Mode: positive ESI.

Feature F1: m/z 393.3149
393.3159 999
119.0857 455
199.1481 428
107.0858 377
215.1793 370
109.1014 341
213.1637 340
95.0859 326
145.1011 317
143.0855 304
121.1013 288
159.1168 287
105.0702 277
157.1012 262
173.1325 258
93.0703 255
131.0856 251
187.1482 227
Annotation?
Fragments: 215.1793 C16H23+, 199.1481 C15H19+, 119.0857 C9H11+, 107.0858 C8H11+. Composition C28H41O+; not identified further. (p = 0.95). Energy setting: 27.5.

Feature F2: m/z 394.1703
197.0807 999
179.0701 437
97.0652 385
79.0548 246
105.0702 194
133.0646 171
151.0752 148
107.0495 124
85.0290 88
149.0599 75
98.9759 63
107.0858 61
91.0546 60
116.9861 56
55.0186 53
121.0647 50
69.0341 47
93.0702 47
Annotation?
Fragments: 197.0807 C10H13O4+, 179.0701 C10H11O3+. C16H28NO10+; most likely C16H24O10 as [M+NH4]+. No structure assigned. (p = 1.00). Energy setting: 27.5.
Structure candidates for C16H24O10 [M+NH4]+, most likely first: loganic acid, CC1C(O)CC2C(C(=O)O)=COC(OC3OC(CO)C(O)C(O)C3O)C21 0.17; CC12CC3(O)OC(O1)C1(CO)C3CC21OC1OC(CO)C(O)C(O)C1O 0.07; other 0.76

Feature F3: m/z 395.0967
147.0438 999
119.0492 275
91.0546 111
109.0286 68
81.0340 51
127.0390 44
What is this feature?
Peaks explained: 147.0438 C9H7O2+, 127.0390 C6H7O3+, 119.0492 C8H7O+, 109.0286 C6H5O2+, 91.0546 C7H7+, 81.0340 C5H5O+. Ion formula probably C18H19O10+. (p = 0.85). Energy setting: 27.5.

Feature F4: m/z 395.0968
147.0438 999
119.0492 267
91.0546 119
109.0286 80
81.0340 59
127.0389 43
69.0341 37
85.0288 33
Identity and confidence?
Peaks explained: 147.0438 C9H7O2+, 127.0389 C6H7O3+, 119.0492 C8H7O+, 109.0286 C6H5O2+, 91.0546 C7H7+, 81.0340 C5H5O+. Ion formula probably C18H19O10+. (p = 0.85). Energy setting: 27.5.

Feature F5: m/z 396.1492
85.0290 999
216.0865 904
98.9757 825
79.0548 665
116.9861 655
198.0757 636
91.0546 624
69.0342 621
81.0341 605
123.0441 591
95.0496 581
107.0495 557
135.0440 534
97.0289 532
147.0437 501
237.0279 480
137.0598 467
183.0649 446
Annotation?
Fragments: 216.0865 C9H14NO5+, 198.0757 C9H12NO4+, 91.0546 C7H7+, 85.0290 C4H5O2+, 79.0548 C6H7+, 69.0342 C4H5O+. C15H26NO11+; most likely C15H25NO11 as [M+H]+. No structure assigned. (p = 0.94). Energy setting: 27.5.

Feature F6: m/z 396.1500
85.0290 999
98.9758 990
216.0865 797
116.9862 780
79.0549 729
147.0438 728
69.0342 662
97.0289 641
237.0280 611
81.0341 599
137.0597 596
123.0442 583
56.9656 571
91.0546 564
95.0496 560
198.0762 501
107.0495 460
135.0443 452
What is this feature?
Main product ions: 216.0865 C9H14NO5+, 147.0438 C9H7O2+, 85.0290 C4H5O2+, 79.0549 C6H7+. C15H26NO11+; most likely C15H25NO11 as [M+H]+. No structure assigned. (p = 0.94). Energy setting: 27.5.

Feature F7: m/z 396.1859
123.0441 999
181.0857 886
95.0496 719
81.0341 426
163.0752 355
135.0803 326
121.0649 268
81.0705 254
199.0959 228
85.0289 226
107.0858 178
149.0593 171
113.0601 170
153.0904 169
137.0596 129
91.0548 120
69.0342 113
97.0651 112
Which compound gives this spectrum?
Main product ions: 181.0857 C10H13O3+, 163.0752 C10H11O2+, 135.0803 C9H11O+, 123.0441 C7H7O2+, 95.0496 C6H7O+, 81.0341 C5H5O+. C16H30NO10+; most likely C16H26O10 as [M+NH4]+. No structure assigned. (p = 0.99). Energy setting: 27.5.
Structure candidates for C16H26O10 [M+NH4]+, most likely first: CC1=COC(OC2OC(CO)C(O)C(O)C2O)C2C(C)(O)CC(O)C12O 0.21; other 0.79

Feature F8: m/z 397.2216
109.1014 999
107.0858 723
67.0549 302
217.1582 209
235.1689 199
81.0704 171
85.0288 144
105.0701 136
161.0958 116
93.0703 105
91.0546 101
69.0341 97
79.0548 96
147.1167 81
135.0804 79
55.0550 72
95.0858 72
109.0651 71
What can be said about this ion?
Main product ions: 235.1689 C15H23O2+, 217.1582 C15H21O+, 109.1014 C8H13+, 107.0858 C8H11+, 81.0704 C6H9+, 67.0549 C5H7+. Composition C21H33O7+; not identified further. (p = 1.00). Energy setting: 27.5.

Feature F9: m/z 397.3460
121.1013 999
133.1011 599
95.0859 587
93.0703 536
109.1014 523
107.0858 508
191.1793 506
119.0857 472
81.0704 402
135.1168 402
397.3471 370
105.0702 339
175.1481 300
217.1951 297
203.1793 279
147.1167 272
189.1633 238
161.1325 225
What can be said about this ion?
Fragments: 133.1011 C10H13+, 121.1013 C9H13+, 109.1014 C8H13+, 107.0858 C8H11+, 95.0859 C7H11+, 93.0703 C7H9+. Composition C28H45O+; not identified further. Likely class: Steroids and steroid derivatives. (p = 1.00). Energy setting: 27.5.
Structure candidates for C28H44O [M+H]+, most likely first: ergosta-5,7,24(28)-trien-3beta-ol, C=C(CCC(C)C1CCC2C3=CC=C4CC(O)CCC4(C)C3CCC21C)C(C)C 0.08; Vitamin D2, C=C1CCC(O)CC1=CC=C1CCCC2(C)C1CCC2C(C)C=CC(C)C(C)C 0.05; other 0.87

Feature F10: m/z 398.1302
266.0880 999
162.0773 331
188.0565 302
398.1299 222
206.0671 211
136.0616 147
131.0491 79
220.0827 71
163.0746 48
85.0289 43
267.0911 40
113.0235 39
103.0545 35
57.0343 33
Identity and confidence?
Fragments: 206.0671 C8H8N5O2+, 162.0773 C7H8N5+, 136.0616 C5H6N5+. C15H20N5O8+; most likely C15H19N5O8 as [M+H]+. No structure assigned. (p = 0.98). Energy setting: 27.5.
Structure candidates for C15H19N5O8 [M+H]+, most likely first: COC(=O)C(CC(=O)O)Nc1ncnc2c1ncn2C1OC(CO)C(O)C1O (in silico) 0.16; COC(=O)CC(Nc1ncnc2c1ncn2C1OC(CO)C(O)C1O)C(=O)O (in silico) 0.06; other 0.78

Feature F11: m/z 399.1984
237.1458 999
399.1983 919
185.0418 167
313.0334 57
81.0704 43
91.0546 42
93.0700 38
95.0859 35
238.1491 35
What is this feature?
Fragment formulas: 237.1458 C12H22NaO3+, 185.0418 C6H10NaO5+, 91.0546 C7H7+, 81.0704 C6H9+. C18H32NaO8+; most likely C18H32O8 as [M+Na]+. No structure assigned. (p = 0.93). Energy setting: 27.5.

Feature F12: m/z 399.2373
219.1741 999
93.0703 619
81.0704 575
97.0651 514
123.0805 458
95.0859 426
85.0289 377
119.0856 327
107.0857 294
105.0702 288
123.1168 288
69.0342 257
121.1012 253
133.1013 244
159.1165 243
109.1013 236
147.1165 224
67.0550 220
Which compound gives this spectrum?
Main product ions: 219.1741 C15H23O+, 93.0703 C7H9+. C21H35O7+; most likely C21H34O7 as [M+H]+. No structure assigned. (p = 0.96). Energy setting: 27.5.

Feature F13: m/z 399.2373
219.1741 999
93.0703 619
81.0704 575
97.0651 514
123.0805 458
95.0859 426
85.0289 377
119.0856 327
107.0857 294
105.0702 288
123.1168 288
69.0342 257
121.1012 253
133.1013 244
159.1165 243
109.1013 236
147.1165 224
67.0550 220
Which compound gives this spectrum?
Main product ions: 219.1741 C15H23O+, 97.0651 C6H9O+, 93.0703 C7H9+, 81.0704 C6H9+. C21H35O7+; most likely C21H34O7 as [M+H]+. No structure assigned. (p = 0.96). Energy setting: 27.5.

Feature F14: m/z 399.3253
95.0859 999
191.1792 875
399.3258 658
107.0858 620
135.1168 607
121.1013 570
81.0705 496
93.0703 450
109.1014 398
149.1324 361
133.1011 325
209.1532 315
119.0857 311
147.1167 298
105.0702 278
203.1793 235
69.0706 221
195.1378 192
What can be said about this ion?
Peaks explained: 191.1792 C14H23+, 107.0858 C8H11+, 95.0859 C7H11+. Composition C27H43O2+; not identified further. (p = 0.99). Energy setting: 27.5.
Structure candidates for C27H44O3 [M+H-H2O]+, most likely first: 3-Epicabraleahydroxylactone, CC1(C2CCC3(C)C2CCC2C4(C)CCC(O)C(C)(C)C4CCC23C)CCC(=O)O1 0.19; other 0.81

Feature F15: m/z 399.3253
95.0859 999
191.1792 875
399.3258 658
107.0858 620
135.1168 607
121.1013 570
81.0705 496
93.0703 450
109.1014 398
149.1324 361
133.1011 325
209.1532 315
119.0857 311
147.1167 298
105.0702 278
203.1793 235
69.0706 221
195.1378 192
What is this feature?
Peaks explained: 191.1792 C14H23+, 107.0858 C8H11+, 95.0859 C7H11+. Composition C27H43O2+; not identified further. (p = 0.99). Energy setting: 27.5.
Structure candidates for C27H44O3 [M+H-H2O]+, most likely first: 3-Epicabraleahydroxylactone, CC1(C2CCC3(C)C2CCC2C4(C)CCC(O)C(C)(C)C4CCC23C)CCC(=O)O1 0.19; other 0.81

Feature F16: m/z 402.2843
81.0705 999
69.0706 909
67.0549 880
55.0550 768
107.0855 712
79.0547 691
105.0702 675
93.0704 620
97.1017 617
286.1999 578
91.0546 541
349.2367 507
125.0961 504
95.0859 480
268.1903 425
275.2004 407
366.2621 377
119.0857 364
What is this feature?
Fragments: 81.0705 C6H9+, 69.0706 C5H9+, 67.0549 C5H7+. Composition C21H40NO6+; not identified further. (p = 1.00). Energy setting: 27.5.

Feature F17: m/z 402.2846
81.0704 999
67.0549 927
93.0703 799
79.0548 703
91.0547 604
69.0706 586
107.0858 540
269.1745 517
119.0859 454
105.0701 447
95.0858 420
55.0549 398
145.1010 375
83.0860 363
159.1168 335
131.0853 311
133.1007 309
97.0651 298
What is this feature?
Assigned ions: 81.0704 C6H9+, 67.0549 C5H7+. Composition C21H40NO6+; not identified further. (p = 1.00). Energy setting: 27.5.

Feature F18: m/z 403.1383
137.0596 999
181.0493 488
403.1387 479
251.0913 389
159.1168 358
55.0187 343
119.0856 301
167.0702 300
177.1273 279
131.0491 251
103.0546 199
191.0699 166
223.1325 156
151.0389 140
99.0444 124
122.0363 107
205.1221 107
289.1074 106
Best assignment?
Peaks explained: 251.0913 C13H15O5+, 181.0493 C9H9O4+, 137.0596 C8H9O2+. C21H23O8+; most likely C21H22O8 as [M+H]+. No structure assigned. (p = 0.88). Energy setting: 27.5.

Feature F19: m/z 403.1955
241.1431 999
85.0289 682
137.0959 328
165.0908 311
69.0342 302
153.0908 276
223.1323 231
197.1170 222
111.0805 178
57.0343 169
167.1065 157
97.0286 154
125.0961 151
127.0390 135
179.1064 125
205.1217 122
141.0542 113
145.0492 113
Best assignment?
Main product ions: 241.1431 C13H21O4+, 165.0908 C10H13O2+, 153.0908 C9H13O2+, 137.0959 C9H13O+, 85.0289 C4H5O2+, 69.0342 C4H5O+. Composition C19H31O9+; not identified further. (p = 0.99). Energy setting: 27.5.

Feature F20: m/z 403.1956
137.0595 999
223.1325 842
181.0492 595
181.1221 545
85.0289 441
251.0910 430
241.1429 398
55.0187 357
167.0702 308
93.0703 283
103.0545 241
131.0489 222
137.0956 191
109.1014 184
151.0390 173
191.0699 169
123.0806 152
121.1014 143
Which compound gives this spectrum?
Fragments: 223.1325 C13H19O3+, 181.0492 C9H9O4+, 137.0595 C8H9O2+. C19H31O9+; most likely C19H30O9 as [M+H]+. No structure assigned. (p = 0.84). Energy setting: 27.5.
Structure candidates for C19H30O9 [M+H]+, most likely first: CC(=O)C=CC12OC1(C)CC(O)C(OC1OC(CO)C(O)C(O)C1O)C2(C)C 0.07; CC(=O)C=CC12OC1(C)C(OC1OC(CO)C(O)C(O)C1O)C(O)CC2(C)C 0.03; other 0.90

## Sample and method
Organism listed for the study: Catalpa ovata
Mass spectrometer: Q Exactive
Dataset: Reference metabolome of Catalpa ovata, several tissues, redundant spectra removed
